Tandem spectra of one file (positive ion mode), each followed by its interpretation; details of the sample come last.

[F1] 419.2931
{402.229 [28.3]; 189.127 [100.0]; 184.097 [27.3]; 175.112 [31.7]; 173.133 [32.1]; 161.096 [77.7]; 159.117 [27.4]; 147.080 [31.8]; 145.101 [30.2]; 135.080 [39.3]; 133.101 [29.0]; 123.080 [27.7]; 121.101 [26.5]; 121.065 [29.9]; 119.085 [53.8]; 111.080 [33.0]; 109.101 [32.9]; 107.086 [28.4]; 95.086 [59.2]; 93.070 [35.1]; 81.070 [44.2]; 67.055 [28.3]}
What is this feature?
The ion is C29H39O2+. This ion alone may not settle the call. Estimated probability 0.90. Retention time: 288 s.
Peaks:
- m/z 189.127 C13H17O+
- m/z 175.112 C12H15O+
- m/z 173.133 C13H17+
- m/z 161.096 C11H13O+
- m/z 159.117 C12H15+
- m/z 147.080 C10H11O+
- m/z 145.101 C11H13+
- m/z 135.080 C9H11O+
- m/z 133.101 C10H13+
- m/z 123.080 C8H11O+
- m/z 121.065 C8H9O+
- m/z 119.085 C9H11+
- m/z 111.080 C7H11O+
- m/z 109.101 C8H13+
- m/z 107.086 C8H11+
- m/z 95.086 C7H11+
- m/z 93.070 C7H9+
- m/z 81.070 C6H9+
- m/z 67.055 C5H7+

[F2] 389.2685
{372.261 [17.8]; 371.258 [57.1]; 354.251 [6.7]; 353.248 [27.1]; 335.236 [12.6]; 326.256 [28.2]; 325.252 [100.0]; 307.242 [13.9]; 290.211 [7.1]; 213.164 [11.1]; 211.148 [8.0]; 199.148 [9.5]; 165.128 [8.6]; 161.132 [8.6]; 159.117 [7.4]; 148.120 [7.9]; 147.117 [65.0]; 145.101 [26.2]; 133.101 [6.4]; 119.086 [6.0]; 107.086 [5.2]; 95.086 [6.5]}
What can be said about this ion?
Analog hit: a known compound | CC(C=CC(=O)O)C1CCC2C3CCC4CC(O)CCC4(C)C3CC(O)C12C | [M+H-H2O]+ | delta +15.9949 | +O. Ion formula C24H37O4+. The formula is firmer than the structure. Retention time: 289 s.
Peaks:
- m/z 371.258 C24H35O3+ (loss of H2O)
- m/z 353.248 C24H33O2+ (loss of 2 H2O)
- m/z 335.236 C24H31O+ (loss of 3 H2O)
- m/z 325.252 C23H33O+ (loss of CH2O2 + H2O)
- m/z 213.164 C16H21+ (loss of C8H16O4)
- m/z 211.148 C16H19+ (loss of C8H18O4)
- m/z 199.148 C15H19+ (loss of C9H18O4)
- m/z 165.128 C11H17O+
- m/z 161.132 C12H17+
- m/z 159.117 C12H15+
- m/z 147.117 C11H15+
- m/z 145.101 C11H13+
- m/z 133.101 C10H13+
- m/z 119.086 C9H11+
- m/z 107.086 C8H11+
- m/z 95.086 C7H11+

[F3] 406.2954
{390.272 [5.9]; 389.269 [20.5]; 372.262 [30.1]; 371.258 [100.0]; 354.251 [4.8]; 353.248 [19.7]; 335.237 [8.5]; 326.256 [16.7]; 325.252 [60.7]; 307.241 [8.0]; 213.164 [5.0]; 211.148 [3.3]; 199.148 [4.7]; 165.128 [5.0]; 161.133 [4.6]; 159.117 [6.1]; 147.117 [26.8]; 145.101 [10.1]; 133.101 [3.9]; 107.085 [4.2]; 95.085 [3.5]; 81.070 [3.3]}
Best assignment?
C24H40NO4+; most likely C24H36O4 as [M+NH4]+. No structure assigned. Likely class: Steroids and steroid derivatives. Estimated probability 0.98. Retention time: 289 s.
Possible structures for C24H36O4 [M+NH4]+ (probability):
- 3,12-Diketocholanic acid, CC(CCC(=O)O)C1CCC2C3CCC4CC(=O)CCC4(C)C3CC(=O)C12C 45%
- 3,7-Diketocholanic acid, CC(CCC(=O)O)C1CCC2C3C(=O)CC4CC(=O)CCC4(C)C3CCC12C 7%
- something else 48%
Peaks:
- m/z 389.269 C24H37O4+ (loss of NH3)
- m/z 371.258 C24H35O3+ (loss of H2O + NH3)
- m/z 353.248 C24H33O2+ (loss of 2 H2O + NH3)
- m/z 335.237 C24H31O+ (loss of H9NO3)
- m/z 325.252 C23H33O+ (loss of CH7NO3)
- m/z 307.241 C23H31+ (loss of CH9NO4)
- m/z 213.164 C16H21+ (loss of C8H19NO4)
- m/z 199.148 C15H19+
- m/z 165.128 C11H17O+
- m/z 161.133 C12H17+
- m/z 159.117 C12H15+
- m/z 147.117 C11H15+
- m/z 145.101 C11H13+
- m/z 107.085 C8H11+

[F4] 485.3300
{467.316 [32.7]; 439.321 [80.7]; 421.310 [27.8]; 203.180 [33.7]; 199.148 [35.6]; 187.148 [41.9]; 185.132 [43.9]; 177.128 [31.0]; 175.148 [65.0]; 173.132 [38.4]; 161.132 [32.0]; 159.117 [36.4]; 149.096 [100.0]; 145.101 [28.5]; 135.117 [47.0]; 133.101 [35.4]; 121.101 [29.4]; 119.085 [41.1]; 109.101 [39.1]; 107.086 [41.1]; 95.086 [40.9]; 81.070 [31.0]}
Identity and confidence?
C30H45O5+; most likely C30H44O5 as [M+H]+. No structure assigned. Likely class: Prenol lipids. Estimated probability 0.95. Retention time: 291 s.
Peaks:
- m/z 467.316 C30H43O4+ (loss of H2O)
- m/z 439.321 C29H43O3+ (loss of CH2O2)
- m/z 421.310 C29H41O2+ (loss of CH2O2 + H2O)
- m/z 203.180 C15H23+
- m/z 199.148 C15H19+
- m/z 187.148 C14H19+
- m/z 185.132 C14H17+
- m/z 177.128 C12H17O+
- m/z 175.148 C13H19+
- m/z 173.132 C13H17+
- m/z 161.132 C12H17+
- m/z 159.117 C12H15+
- m/z 149.096 C10H13O+
- m/z 145.101 C11H13+
- m/z 135.117 C10H15+
- m/z 133.101 C10H13+
- m/z 119.085 C9H11+
- m/z 109.101 C8H13+
- m/z 107.086 C8H11+
- m/z 95.086 C7H11+
- m/z 81.070 C6H9+

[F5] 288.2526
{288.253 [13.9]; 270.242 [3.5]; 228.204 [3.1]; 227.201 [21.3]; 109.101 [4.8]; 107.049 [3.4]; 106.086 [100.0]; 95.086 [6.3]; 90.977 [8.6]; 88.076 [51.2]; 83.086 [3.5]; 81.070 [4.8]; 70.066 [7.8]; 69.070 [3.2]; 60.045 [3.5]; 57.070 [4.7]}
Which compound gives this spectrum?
C16H33NO3, seen as [M+H]+. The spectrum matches Lauryl diethanolamide, CCCCCCCCCCCC(=O)N(CCO)CCO (MSI level 2). Chain isomers are possible. (Lipids and lipid-like molecules / Fatty Acyls). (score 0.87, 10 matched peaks). Retention time: 291 s.
Peaks:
- m/z 288.253 C16H34NO3+ (precursor)
- m/z 270.242 C16H32NO2+ (loss of H2O)
- m/z 227.201 C14H27O2+ (loss of C2H7NO)
- m/z 109.101 C8H13+ (loss of C8H21NO3)
- m/z 106.086 C4H12NO2+ (loss of C12H22O)
- m/z 95.086 C7H11+ (loss of C9H23NO3)
- m/z 88.076 C4H10NO+
- m/z 83.086 C6H11+
- m/z 81.070 C6H9+
- m/z 70.066 C4H8N+
- m/z 57.070 C4H9+

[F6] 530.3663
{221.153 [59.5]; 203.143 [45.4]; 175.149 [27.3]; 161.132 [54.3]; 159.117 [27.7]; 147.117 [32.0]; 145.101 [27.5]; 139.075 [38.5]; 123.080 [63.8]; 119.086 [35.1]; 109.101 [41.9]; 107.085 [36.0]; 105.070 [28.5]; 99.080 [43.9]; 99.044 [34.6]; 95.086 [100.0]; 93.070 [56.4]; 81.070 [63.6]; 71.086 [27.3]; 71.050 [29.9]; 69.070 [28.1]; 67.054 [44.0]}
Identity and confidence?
Formula C28H48O8 ([M+NH4]+), rings plus double bonds: 5. No structure assigned. Retention time: 292 s.
Peaks:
- m/z 221.153 C14H21O2+
- m/z 203.143 C14H19O+
- m/z 175.149 C13H19+
- m/z 161.132 C12H17+
- m/z 159.117 C12H15+
- m/z 147.117 C11H15+
- m/z 145.101 C11H13+
- m/z 139.075 C8H11O2+
- m/z 123.080 C8H11O+
- m/z 119.086 C9H11+
- m/z 109.101 C8H13+
- m/z 107.085 C8H11+
- m/z 105.070 C8H9+
- m/z 99.080 C6H11O+
- m/z 99.044 C5H7O2+
- m/z 95.086 C7H11+
- m/z 93.070 C7H9+
- m/z 81.070 C6H9+
- m/z 71.086 C5H11+
- m/z 71.050 C4H7O+
- m/z 69.070 C5H9+
- m/z 67.054 C5H7+

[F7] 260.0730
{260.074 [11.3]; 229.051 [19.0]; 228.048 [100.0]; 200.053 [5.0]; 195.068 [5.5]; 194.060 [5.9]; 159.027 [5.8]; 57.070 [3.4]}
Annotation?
C14H14NO2S+; most likely C14H13NO2S as [M+H]+. No structure assigned. Estimated probability 0.94. Retention time: 294 s.
Peaks:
- m/z 260.074 C14H14NO2S+ (precursor)
- m/z 228.048 C13H10NOS+ (loss of CH4O)
- m/z 200.053 C12H10NS+ (loss of C2H4O2)
- m/z 194.060 C13H8NO+ (loss of CH6OS)
- m/z 159.027 C10H7S+ (loss of C4H7NO2)

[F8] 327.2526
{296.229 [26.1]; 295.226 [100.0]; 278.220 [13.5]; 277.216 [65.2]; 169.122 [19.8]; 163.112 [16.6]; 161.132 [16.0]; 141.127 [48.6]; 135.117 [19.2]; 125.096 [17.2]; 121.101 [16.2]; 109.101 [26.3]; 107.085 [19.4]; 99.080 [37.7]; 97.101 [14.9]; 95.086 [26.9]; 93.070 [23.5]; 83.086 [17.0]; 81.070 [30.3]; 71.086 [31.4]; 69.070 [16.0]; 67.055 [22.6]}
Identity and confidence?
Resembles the [M+H-H2O]+ spectrum of FA 18:1;O methyl ester (m/z 295.2632); the precursor differs by +O2. That gives C19H35O4+. The link is tentative. Retention time: 294 s.
Peaks:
- m/z 295.226 C18H31O3+ (loss of CH4O)
- m/z 277.216 C18H29O2+ (loss of CH6O2)
- m/z 169.122 C10H17O2+ (loss of C9H18O2)
- m/z 161.132 C12H17+ (loss of C7H18O4)
- m/z 135.117 C10H15+ (loss of C9H20O4)
- m/z 125.096 C8H13O+
- m/z 109.101 C8H13+
- m/z 107.085 C8H11+
- m/z 97.101 C7H13+
- m/z 95.086 C7H11+
- m/z 93.070 C7H9+
- m/z 83.086 C6H11+
- m/z 81.070 C6H9+
- m/z 71.086 C5H11+
- m/z 69.070 C5H9+
- m/z 67.055 C5H7+

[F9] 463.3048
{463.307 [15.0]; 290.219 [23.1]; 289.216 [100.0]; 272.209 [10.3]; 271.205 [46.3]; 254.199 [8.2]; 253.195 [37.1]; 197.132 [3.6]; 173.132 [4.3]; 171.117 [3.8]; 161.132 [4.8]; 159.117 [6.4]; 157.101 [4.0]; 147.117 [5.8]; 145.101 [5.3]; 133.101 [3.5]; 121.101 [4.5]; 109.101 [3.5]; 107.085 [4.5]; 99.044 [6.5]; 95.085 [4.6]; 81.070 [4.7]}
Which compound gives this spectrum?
C27H43O6+; most likely C27H42O6 as [M+H]+. No structure assigned. Likely class: Steroids and steroid derivatives. Estimated probability 0.94. Retention time: 295 s.
Peaks:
- m/z 463.307 C27H43O6+ (precursor)
- m/z 289.216 C19H29O2+ (loss of C8H14O4)
- m/z 271.205 C19H27O+ (loss of C8H16O5)
- m/z 253.195 C19H25+
- m/z 173.132 C13H17+
- m/z 161.132 C12H17+
- m/z 159.117 C12H15+
- m/z 147.117 C11H15+
- m/z 145.101 C11H13+
- m/z 107.085 C8H11+
- m/z 99.044 C5H7O2+
- m/z 95.085 C7H11+
- m/z 81.070 C6H9+

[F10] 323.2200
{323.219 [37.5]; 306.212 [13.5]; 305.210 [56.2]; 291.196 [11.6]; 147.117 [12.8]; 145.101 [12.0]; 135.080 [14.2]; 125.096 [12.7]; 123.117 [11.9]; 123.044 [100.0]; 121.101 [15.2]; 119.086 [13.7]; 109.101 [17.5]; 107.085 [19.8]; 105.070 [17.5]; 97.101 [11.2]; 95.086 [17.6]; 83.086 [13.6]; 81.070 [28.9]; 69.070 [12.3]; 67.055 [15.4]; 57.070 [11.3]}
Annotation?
The ion is C19H31O4+. Estimated probability 0.99. Retention time: 296 s.
Peaks:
- m/z 323.219 C19H31O4+ (precursor)
- m/z 305.210 C19H29O3+ (loss of H2O)
- m/z 291.196 C18H27O3+ (loss of CH4O)
- m/z 147.117 C11H15+ (loss of C8H16O4)
- m/z 145.101 C11H13+ (loss of C8H18O4)
- m/z 135.080 C9H11O+ (loss of C10H20O3)
- m/z 125.096 C8H13O+ (loss of C11H18O3)
- m/z 123.117 C9H15+
- m/z 123.044 C7H7O2+
- m/z 119.086 C9H11+
- m/z 109.101 C8H13+
- m/z 107.085 C8H11+
- m/z 105.070 C8H9+
- m/z 97.101 C7H13+
- m/z 95.086 C7H11+
- m/z 83.086 C6H11+
- m/z 81.070 C6H9+
- m/z 69.070 C5H9+
- m/z 67.055 C5H7+
- m/z 57.070 C4H9+

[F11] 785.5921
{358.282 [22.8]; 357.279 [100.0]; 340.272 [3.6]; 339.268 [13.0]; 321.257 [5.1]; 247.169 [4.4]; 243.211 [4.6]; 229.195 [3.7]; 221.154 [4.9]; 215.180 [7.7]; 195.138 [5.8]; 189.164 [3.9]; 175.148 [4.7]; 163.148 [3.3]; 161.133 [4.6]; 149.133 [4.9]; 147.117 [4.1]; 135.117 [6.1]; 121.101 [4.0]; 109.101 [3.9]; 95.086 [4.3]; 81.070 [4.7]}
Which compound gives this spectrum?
The ion is C48H81O8+. Likely class: Steroids and steroid derivatives. Estimated probability 1.00. Retention time: 297 s.
Possible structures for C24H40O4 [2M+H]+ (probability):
- Hyodeoxycholic acid, CC(CCC(=O)O)C1CCC2C3CC(O)C4CC(O)CCC4(C)C3CCC12C 30%
- ChenoDeoxyCholic acid, CC(CCC(=O)O)C1CCC2C3C(O)CC4CC(O)CCC4(C)C3CCC12C 12%
- CC(CCC(=O)O)C1CCC2C3CCC4CC(O)CCC4(C)C3C(O)CC12C 4%
- something else 54%
Peaks:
- m/z 357.279 C24H37O2+
- m/z 339.268 C24H35O+
- m/z 321.257 C24H33+
- m/z 247.169 C16H23O2+
- m/z 243.211 C18H27+
- m/z 221.154 C14H21O2+
- m/z 215.180 C16H23+
- m/z 195.138 C12H19O2+
- m/z 175.148 C13H19+
- m/z 161.133 C12H17+
- m/z 149.133 C11H17+
- m/z 147.117 C11H15+
- m/z 135.117 C10H15+
- m/z 95.086 C7H11+
- m/z 81.070 C6H9+

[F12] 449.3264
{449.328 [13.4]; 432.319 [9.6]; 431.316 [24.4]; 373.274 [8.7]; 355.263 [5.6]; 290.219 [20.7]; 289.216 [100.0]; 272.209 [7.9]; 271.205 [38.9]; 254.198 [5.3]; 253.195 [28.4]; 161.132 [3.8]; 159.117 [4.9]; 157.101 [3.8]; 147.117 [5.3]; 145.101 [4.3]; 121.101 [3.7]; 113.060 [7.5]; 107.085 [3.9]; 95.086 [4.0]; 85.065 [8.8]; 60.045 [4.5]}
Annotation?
C27H45O5+; most likely C27H44O5 as [M+H]+. No structure assigned. Likely class: Steroids and steroid derivatives. Estimated probability 0.99. Retention time: 298 s.
Peaks:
- m/z 449.328 C27H45O5+ (precursor)
- m/z 431.316 C27H43O4+ (loss of H2O)
- m/z 373.274 C24H37O3+ (loss of C3H8O2)
- m/z 355.263 C24H35O2+ (loss of C3H10O3)
- m/z 289.216 C19H29O2+ (loss of C8H16O3)
- m/z 271.205 C19H27O+ (loss of C8H18O4)
- m/z 159.117 C12H15+
- m/z 147.117 C11H15+
- m/z 145.101 C11H13+
- m/z 113.060 C6H9O2+
- m/z 95.086 C7H11+
- m/z 85.065 C5H9O+

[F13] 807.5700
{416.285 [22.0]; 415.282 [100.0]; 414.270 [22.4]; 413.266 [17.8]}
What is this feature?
The ion is C48H80NaO8+. Likely class: Steroids and steroid derivatives. Estimated probability 1.00. Retention time: 298 s.

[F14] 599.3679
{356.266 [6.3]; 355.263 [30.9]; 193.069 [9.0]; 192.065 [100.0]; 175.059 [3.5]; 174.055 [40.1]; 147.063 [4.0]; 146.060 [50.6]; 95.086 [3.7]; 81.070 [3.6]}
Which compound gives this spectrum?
C34H51N2O7+; most likely C34H47NO7 as [M+NH4]+. No structure assigned. Likely class: Steroids and steroid derivatives. Estimated probability 0.96. Retention time: 301 s.
Possible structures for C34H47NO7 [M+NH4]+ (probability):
- CC(CCC(=O)O)C1CCC2C3C(O)CC4CC(OC(=O)CC5C(=O)Nc6ccccc65)CCC4(C)C3CC(O)C12C (in silico) 15%
- something else 85%
Peaks:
- m/z 355.263 C24H35O2+
- m/z 192.065 C10H10NO3+
- m/z 174.055 C10H8NO2+
- m/z 146.060 C9H8NO+

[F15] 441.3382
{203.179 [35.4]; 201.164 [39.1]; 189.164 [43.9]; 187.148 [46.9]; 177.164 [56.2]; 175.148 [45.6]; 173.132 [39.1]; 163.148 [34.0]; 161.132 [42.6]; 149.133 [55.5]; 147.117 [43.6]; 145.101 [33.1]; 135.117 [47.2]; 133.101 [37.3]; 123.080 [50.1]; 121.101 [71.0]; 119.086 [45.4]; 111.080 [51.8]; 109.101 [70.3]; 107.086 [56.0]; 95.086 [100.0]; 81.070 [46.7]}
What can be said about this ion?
The ion is C29H45O3+. Estimated probability 1.00. Retention time: 301 s.
Peaks:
- m/z 203.179 C15H23+
- m/z 201.164 C15H21+
- m/z 189.164 C14H21+
- m/z 187.148 C14H19+
- m/z 177.164 C13H21+
- m/z 175.148 C13H19+
- m/z 173.132 C13H17+
- m/z 163.148 C12H19+
- m/z 161.132 C12H17+
- m/z 149.133 C11H17+
- m/z 147.117 C11H15+
- m/z 145.101 C11H13+
- m/z 135.117 C10H15+
- m/z 133.101 C10H13+
- m/z 123.080 C8H11O+
- m/z 119.086 C9H11+
- m/z 111.080 C7H11O+
- m/z 109.101 C8H13+
- m/z 107.086 C8H11+
- m/z 95.086 C7H11+
- m/z 81.070 C6H9+

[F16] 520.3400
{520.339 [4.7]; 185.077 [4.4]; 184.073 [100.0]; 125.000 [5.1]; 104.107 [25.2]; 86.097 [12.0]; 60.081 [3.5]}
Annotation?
[M+H]+ of LPC 18:2, C26H50NO7P (rule-based lipid annotation). Retention time: 302 s.
Peaks:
- m/z 520.339 C26H51NO7P+ (precursor)
- m/z 184.073 C5H15NO4P+
- m/z 125.000 C2H6O4P+
- m/z 104.107 C5H14NO+
- m/z 86.097 C5H12N+

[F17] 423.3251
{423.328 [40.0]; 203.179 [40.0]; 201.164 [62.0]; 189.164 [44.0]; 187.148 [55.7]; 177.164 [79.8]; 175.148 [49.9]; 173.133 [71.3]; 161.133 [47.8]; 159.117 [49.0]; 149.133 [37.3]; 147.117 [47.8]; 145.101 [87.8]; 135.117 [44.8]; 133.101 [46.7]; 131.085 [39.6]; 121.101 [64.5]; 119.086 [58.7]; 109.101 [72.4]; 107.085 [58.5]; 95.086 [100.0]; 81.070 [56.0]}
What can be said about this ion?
The ion is C29H43O2+. Estimated probability 1.00. Retention time: 302 s.
Peaks:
- m/z 423.328 C29H43O2+ (precursor)
- m/z 203.179 C15H23+
- m/z 201.164 C15H21+
- m/z 189.164 C14H21+
- m/z 187.148 C14H19+
- m/z 177.164 C13H21+
- m/z 175.148 C13H19+
- m/z 173.133 C13H17+
- m/z 161.133 C12H17+
- m/z 159.117 C12H15+
- m/z 149.133 C11H17+
- m/z 147.117 C11H15+
- m/z 145.101 C11H13+
- m/z 135.117 C10H15+
- m/z 133.101 C10H13+
- m/z 131.085 C10H11+
- m/z 119.086 C9H11+
- m/z 109.101 C8H13+
- m/z 107.085 C8H11+
- m/z 95.086 C7H11+
- m/z 81.070 C6H9+

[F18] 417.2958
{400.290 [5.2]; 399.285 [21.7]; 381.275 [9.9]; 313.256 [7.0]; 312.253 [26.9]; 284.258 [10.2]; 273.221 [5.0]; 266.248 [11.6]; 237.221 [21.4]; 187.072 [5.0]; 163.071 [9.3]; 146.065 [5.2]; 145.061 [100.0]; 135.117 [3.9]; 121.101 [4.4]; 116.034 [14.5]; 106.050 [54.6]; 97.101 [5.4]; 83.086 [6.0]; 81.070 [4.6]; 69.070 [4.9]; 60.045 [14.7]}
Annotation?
C21H41N2O6+; most likely C21H40N2O6 as [M+H]+. No structure assigned. Likely class: Carboxylic acids and derivatives. Estimated probability 1.00. Retention time: 305 s.
Possible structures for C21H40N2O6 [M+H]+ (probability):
- CCCCCCCCCCCCCC(O)CC(=O)NCC(=O)NC(CO)C(=O)O (in silico) 15%
- CC(C)CCCCCCCCCCC(O)CC(=O)NCC(=O)NC(CO)C(=O)O (in silico) 6%
- something else 79%
Peaks:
- m/z 399.285 C21H39N2O5+ (loss of H2O)
- m/z 381.275 C21H37N2O4+ (loss of 2 H2O)
- m/z 312.253 C18H34NO3+ (loss of C3H7NO3)
- m/z 284.258 C17H34NO2+ (loss of C4H7NO4)
- m/z 273.221 C19H29O+ (loss of C2H12N2O5)
- m/z 266.248 C17H32NO+ (loss of C4H9NO5)
- m/z 237.221 C16H29O+ (loss of C5H12N2O5)
- m/z 187.072 C7H11N2O4+
- m/z 163.071 C5H11N2O4+
- m/z 145.061 C5H9N2O3+
- m/z 116.034 C4H6NO3+
- m/z 106.050 C3H8NO3+
- m/z 97.101 C7H13+
- m/z 83.086 C6H11+
- m/z 81.070 C6H9+
- m/z 69.070 C5H9+
- m/z 60.045 C2H6NO+

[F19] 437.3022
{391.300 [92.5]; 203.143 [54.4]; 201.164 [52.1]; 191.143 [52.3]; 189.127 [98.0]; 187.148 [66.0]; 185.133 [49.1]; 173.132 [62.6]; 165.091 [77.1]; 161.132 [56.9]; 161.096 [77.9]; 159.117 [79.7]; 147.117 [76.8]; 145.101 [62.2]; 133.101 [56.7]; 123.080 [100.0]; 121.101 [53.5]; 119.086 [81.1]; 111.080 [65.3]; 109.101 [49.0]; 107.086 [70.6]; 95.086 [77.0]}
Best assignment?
The ion is C29H41O3+. Estimated probability 1.00. Retention time: 306 s.
Peaks:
- m/z 391.300 C28H39O+ (loss of CH2O2)
- m/z 203.143 C14H19O+
- m/z 201.164 C15H21+
- m/z 191.143 C13H19O+
- m/z 189.127 C13H17O+
- m/z 187.148 C14H19+
- m/z 185.133 C14H17+
- m/z 173.132 C13H17+
- m/z 165.091 C10H13O2+
- m/z 161.132 C12H17+
- m/z 161.096 C11H13O+
- m/z 159.117 C12H15+
- m/z 147.117 C11H15+
- m/z 145.101 C11H13+
- m/z 133.101 C10H13+
- m/z 123.080 C8H11O+
- m/z 119.086 C9H11+
- m/z 111.080 C7H11O+
- m/z 109.101 C8H13+
- m/z 107.086 C8H11+
- m/z 95.086 C7H11+

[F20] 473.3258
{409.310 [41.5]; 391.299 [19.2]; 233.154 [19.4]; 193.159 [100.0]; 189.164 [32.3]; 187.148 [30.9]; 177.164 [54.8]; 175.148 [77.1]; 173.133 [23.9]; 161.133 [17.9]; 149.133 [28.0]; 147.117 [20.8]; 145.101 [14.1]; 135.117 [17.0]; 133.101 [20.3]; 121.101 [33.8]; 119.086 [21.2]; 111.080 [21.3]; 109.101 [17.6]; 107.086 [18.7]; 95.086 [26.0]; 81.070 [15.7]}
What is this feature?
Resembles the [M+H]+ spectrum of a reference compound (C=C(C)C1CCC2(C(=O)O)CCC3(C)C(CCC4C5(C)CCC(=O)C(C)(C)C5C(O)CC43C)C12, m/z 471.3469); the precursor differs by +O -CH2. Likely C29H44O5, observed as [M+H]+. Treat the relationship as a lead only. Retention time: 308 s.
Peaks:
- m/z 409.310 C28H41O2+ (loss of CH2O2 + H2O)
- m/z 391.299 C28H39O+ (loss of CH6O4)
- m/z 233.154 C15H21O2+
- m/z 193.159 C13H21O+
- m/z 189.164 C14H21+
- m/z 187.148 C14H19+
- m/z 177.164 C13H21+
- m/z 175.148 C13H19+
- m/z 173.133 C13H17+
- m/z 161.133 C12H17+
- m/z 149.133 C11H17+
- m/z 147.117 C11H15+
- m/z 145.101 C11H13+
- m/z 135.117 C10H15+
- m/z 133.101 C10H13+
- m/z 119.086 C9H11+
- m/z 111.080 C7H11O+
- m/z 109.101 C8H13+
- m/z 107.086 C8H11+
- m/z 95.086 C7H11+
- m/z 81.070 C6H9+

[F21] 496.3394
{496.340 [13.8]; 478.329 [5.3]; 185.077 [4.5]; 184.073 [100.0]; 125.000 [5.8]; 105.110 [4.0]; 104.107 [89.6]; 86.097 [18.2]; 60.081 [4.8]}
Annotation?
Lipid: LPC 16:0 (C24H50NO7P, [M+H]+). Retention time: 309 s.
Peaks:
- m/z 496.340 C24H51NO7P+ (precursor)
- m/z 478.329 C24H49NO6P+ (loss of H2O)
- m/z 184.073 C5H15NO4P+
- m/z 125.000 C2H6O4P+
- m/z 104.107 C5H14NO+
- m/z 86.097 C5H12N+
- m/z 60.081 C3H10N+

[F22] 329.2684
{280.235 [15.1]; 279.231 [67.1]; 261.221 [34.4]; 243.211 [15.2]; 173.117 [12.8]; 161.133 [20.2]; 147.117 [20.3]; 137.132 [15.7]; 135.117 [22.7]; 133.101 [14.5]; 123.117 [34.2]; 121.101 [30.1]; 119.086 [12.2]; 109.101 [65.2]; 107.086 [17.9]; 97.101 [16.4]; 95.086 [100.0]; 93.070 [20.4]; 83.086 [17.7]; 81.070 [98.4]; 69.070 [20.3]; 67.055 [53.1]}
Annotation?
C19H37O4+; most likely C19H36O4 as [M+H]+. No structure assigned. Estimated probability 0.86. Retention time: 310 s.
Peaks:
- m/z 279.231 C18H31O2+ (loss of CH6O2)
- m/z 261.221 C18H29O+ (loss of CH8O3)
- m/z 243.211 C18H27+ (loss of CH10O4)
- m/z 173.117 C9H17O3+ (loss of C10H20O)
- m/z 161.133 C12H17+ (loss of C7H20O4)
- m/z 147.117 C11H15+ (loss of C8H22O4)
- m/z 137.132 C10H17+ (loss of C9H20O4)
- m/z 135.117 C10H15+ (loss of C9H22O4)
- m/z 133.101 C10H13+ (loss of C9H24O4)
- m/z 123.117 C9H15+
- m/z 119.086 C9H11+
- m/z 109.101 C8H13+
- m/z 107.086 C8H11+
- m/z 97.101 C7H13+
- m/z 95.086 C7H11+
- m/z 93.070 C7H9+
- m/z 83.086 C6H11+
- m/z 81.070 C6H9+
- m/z 69.070 C5H9+
- m/z 67.055 C5H7+

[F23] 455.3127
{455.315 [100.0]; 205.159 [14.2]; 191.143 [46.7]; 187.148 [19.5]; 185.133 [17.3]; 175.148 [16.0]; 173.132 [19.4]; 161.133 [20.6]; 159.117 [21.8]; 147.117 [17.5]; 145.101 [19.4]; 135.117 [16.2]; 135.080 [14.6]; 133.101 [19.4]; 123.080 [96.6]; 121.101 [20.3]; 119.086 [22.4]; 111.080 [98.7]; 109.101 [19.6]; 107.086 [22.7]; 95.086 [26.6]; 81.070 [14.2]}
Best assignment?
C29H43O4+; most likely C29H42O4 as [M+H]+. No structure assigned. Estimated probability 0.73. Retention time: 311 s.
Peaks:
- m/z 455.315 C29H43O4+ (precursor)
- m/z 205.159 C14H21O+
- m/z 191.143 C13H19O+
- m/z 187.148 C14H19+
- m/z 185.133 C14H17+
- m/z 175.148 C13H19+
- m/z 173.132 C13H17+
- m/z 161.133 C12H17+
- m/z 159.117 C12H15+
- m/z 147.117 C11H15+
- m/z 145.101 C11H13+
- m/z 135.117 C10H15+
- m/z 135.080 C9H11O+
- m/z 133.101 C10H13+
- m/z 123.080 C8H11O+
- m/z 119.086 C9H11+
- m/z 111.080 C7H11O+
- m/z 109.101 C8H13+
- m/z 107.086 C8H11+
- m/z 95.086 C7H11+
- m/z 81.070 C6H9+

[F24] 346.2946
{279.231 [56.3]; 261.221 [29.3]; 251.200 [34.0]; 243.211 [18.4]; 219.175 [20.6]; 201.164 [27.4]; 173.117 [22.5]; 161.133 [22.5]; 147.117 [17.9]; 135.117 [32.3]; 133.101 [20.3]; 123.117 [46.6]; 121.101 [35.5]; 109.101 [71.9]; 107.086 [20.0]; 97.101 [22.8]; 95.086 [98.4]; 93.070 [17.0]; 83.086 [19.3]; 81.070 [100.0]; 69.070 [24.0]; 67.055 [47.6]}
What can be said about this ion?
C19H40NO4+; most likely C19H36O4 as [M+NH4]+. No structure assigned. Estimated probability 0.93. Retention time: 311 s.
Peaks:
- m/z 279.231 C18H31O2+ (loss of CH9NO2)
- m/z 261.221 C18H29O+ (loss of CH11NO3)
- m/z 251.200 C16H27O2+ (loss of C3H13NO2)
- m/z 243.211 C18H27+ (loss of CH13NO4)
- m/z 173.117 C9H17O3+ (loss of C10H23NO)
- m/z 161.133 C12H17+ (loss of C7H23NO4)
- m/z 147.117 C11H15+ (loss of C8H25NO4)
- m/z 135.117 C10H15+
- m/z 133.101 C10H13+
- m/z 123.117 C9H15+
- m/z 109.101 C8H13+
- m/z 107.086 C8H11+
- m/z 97.101 C7H13+
- m/z 95.086 C7H11+
- m/z 93.070 C7H9+
- m/z 83.086 C6H11+
- m/z 81.070 C6H9+
- m/z 69.070 C5H9+
- m/z 67.055 C5H7+

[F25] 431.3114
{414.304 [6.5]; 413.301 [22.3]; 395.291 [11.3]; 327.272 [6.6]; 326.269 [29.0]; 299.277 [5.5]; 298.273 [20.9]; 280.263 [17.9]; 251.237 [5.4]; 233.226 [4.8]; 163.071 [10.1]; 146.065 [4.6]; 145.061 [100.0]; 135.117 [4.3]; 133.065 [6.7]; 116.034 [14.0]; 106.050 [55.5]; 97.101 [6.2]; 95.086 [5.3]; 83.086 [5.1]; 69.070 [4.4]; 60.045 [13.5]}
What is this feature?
C22H43N2O6+; most likely C22H42N2O6 as [M+H]+. No structure assigned. Likely class: Carboxylic acids and derivatives. Estimated probability 0.98. Retention time: 311 s.
Possible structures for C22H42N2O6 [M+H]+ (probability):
- N-3-hydroxy-13-methyl-hexadecanoyl glycyl-serine, CC(C)CCCCCCCCCCCC(O)CC(=O)NCC(=O)NC(CO)C(=O)O 30%
- CCCCCCCCCCCCCCC(O)CC(=O)NCC(=O)NC(CO)C(=O)O (in silico) 3%
- CCCC(C)CCCCCCCCCC(O)CC(=O)NCC(=O)NC(CO)C(=O)O 3%
- something else 64%
Peaks:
- m/z 413.301 C22H41N2O5+ (loss of H2O)
- m/z 395.291 C22H39N2O4+ (loss of 2 H2O)
- m/z 326.269 C19H36NO3+ (loss of C3H7NO3)
- m/z 298.273 C18H36NO2+ (loss of C4H7NO4)
- m/z 280.263 C18H34NO+ (loss of C4H9NO5)
- m/z 251.237 C17H31O+ (loss of C5H12N2O5)
- m/z 233.226 C17H29+ (loss of C5H14N2O6)
- m/z 163.071 C5H11N2O4+
- m/z 145.061 C5H9N2O3+
- m/z 135.117 C10H15+
- m/z 133.065 C9H9O+
- m/z 116.034 C4H6NO3+
- m/z 106.050 C3H8NO3+
- m/z 97.101 C7H13+
- m/z 95.086 C7H11+
- m/z 83.086 C6H11+
- m/z 69.070 C5H9+
- m/z 60.045 C2H6NO+

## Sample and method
Sample origin: Mus musculus
Acquired on: Q Exactive
Preparation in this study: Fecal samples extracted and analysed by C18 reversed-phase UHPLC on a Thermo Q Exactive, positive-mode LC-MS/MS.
Treatment: sleep disruption
Method: C18 RP UHPLC, Q Exactive, positive mode
Latitude and longitude as deposited: 42.06 N, 87.67 W
Strain: C57BL/6N
Material: feces
Time: before sleep disruption
Medium: regular chow diet
Project: ONR MouseStudy
Accession: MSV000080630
